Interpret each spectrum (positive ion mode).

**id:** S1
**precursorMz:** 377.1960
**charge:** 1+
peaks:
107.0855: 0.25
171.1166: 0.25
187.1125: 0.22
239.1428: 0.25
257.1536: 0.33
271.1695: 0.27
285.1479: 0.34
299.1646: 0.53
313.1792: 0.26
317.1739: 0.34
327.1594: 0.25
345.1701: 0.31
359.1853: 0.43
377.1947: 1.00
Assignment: The ion is C21H29O6+. (p = 1.00). Retention time: 525 s.
Peak assignments: m/z 377.1947 C21H29O6+ (precursor); m/z 359.1853 C21H27O5+; m/z 345.1701 C20H25O5+; m/z 327.1594 C20H23O4+; m/z 317.1739 C19H25O4+; m/z 313.1792 C20H25O3+; m/z 299.1646 C19H23O3+; m/z 285.1479 C18H21O3+; m/z 271.1695 C18H23O2+; m/z 257.1536 C17H21O2+; m/z 239.1428 C17H19O+; m/z 187.1125 C13H15O+; m/z 171.1166 C13H15+; m/z 107.0855 C8H11+

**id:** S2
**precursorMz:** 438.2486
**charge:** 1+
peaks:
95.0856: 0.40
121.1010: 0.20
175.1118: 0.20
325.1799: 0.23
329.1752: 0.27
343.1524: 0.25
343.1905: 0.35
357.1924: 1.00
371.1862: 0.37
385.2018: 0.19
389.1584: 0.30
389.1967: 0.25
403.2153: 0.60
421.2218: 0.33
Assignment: The ion is C23H36NO7+. (p = 1.00). Retention time: 526 s.
Peak assignments: m/z 421.2218 C23H33O7+; m/z 389.1967 C22H29O6+; m/z 385.2018 C23H29O5+; m/z 371.1862 C22H27O5+; m/z 357.1924 C21H27NO4+•; m/z 343.1905 C21H27O4+; m/z 329.1752 C20H25O4+; m/z 325.1799 C21H25O3+; m/z 175.1118 C12H15O+; m/z 121.1010 C9H13+; m/z 95.0856 C7H11+

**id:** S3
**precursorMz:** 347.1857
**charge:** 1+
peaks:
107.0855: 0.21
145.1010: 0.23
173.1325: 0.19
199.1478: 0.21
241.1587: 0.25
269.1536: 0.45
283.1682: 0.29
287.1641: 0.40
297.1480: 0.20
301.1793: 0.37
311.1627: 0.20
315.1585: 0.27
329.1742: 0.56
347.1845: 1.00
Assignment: The ion is C20H27O5+. (p = 1.00). Retention time: 524 s.
Peak assignments: m/z 347.1845 C20H27O5+ (precursor); m/z 329.1742 C20H25O4+; m/z 315.1585 C19H23O4+; m/z 301.1793 C19H25O3+; m/z 297.1480 C19H21O3+; m/z 287.1641 C18H23O3+; m/z 283.1682 C19H23O2+; m/z 269.1536 C18H21O2+; m/z 241.1587 C17H21O+; m/z 199.1478 C15H19+; m/z 173.1325 C13H17+; m/z 145.1010 C11H13+; m/z 107.0855 C8H11+

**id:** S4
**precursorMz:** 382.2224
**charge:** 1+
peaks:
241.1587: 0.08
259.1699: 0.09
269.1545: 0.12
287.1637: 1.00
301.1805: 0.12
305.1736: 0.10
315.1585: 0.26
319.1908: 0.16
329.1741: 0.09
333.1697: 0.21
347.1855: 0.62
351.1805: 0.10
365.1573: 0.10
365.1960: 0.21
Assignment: C20H32NO6+; most likely C20H28O6 as [M+NH4]+. No structure assigned. (p = 0.96). Retention time: 523 s.
Peak assignments: m/z 365.1960 C20H29O6+; m/z 351.1805 C19H27O6+; m/z 347.1855 C20H27O5+; m/z 333.1697 C19H25O5+; m/z 329.1741 C20H25O4+; m/z 319.1908 C19H27O4+; m/z 315.1585 C19H23O4+; m/z 301.1805 C19H25O3+; m/z 287.1637 C18H23O3+; m/z 269.1545 C18H21O2+; m/z 259.1699 C17H23O2+; m/z 241.1587 C17H21O+

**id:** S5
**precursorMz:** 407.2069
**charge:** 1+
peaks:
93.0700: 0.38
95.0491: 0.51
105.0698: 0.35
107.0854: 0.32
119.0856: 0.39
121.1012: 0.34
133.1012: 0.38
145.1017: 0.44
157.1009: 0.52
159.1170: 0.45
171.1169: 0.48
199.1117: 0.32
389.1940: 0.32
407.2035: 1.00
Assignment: C22H31O7+; most likely C22H30O7 as [M+H]+. No structure assigned. (p = 0.85). Retention time: 524 s.
Peak assignments: m/z 407.2035 C22H31O7+ (precursor); m/z 199.1117 C14H15O+; m/z 171.1169 C13H15+; m/z 159.1170 C12H15+; m/z 157.1009 C12H13+; m/z 145.1017 C11H13+; m/z 133.1012 C10H13+; m/z 121.1012 C9H13+; m/z 119.0856 C9H11+; m/z 107.0854 C8H11+; m/z 105.0698 C8H9+; m/z 95.0491 C6H7O+; m/z 93.0700 C7H9+

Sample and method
Source given for the study: environmental samples
Instrument: Q Exactive
Study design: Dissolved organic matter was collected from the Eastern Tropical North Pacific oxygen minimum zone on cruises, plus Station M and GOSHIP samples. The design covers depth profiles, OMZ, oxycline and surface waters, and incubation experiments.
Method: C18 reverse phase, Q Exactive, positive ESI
Extract: solid phase extraction (PPL), methanol
Material: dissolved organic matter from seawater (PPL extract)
Project: Lab ETNP 2017 and 2018
Tags: DOM, marine metabolomes
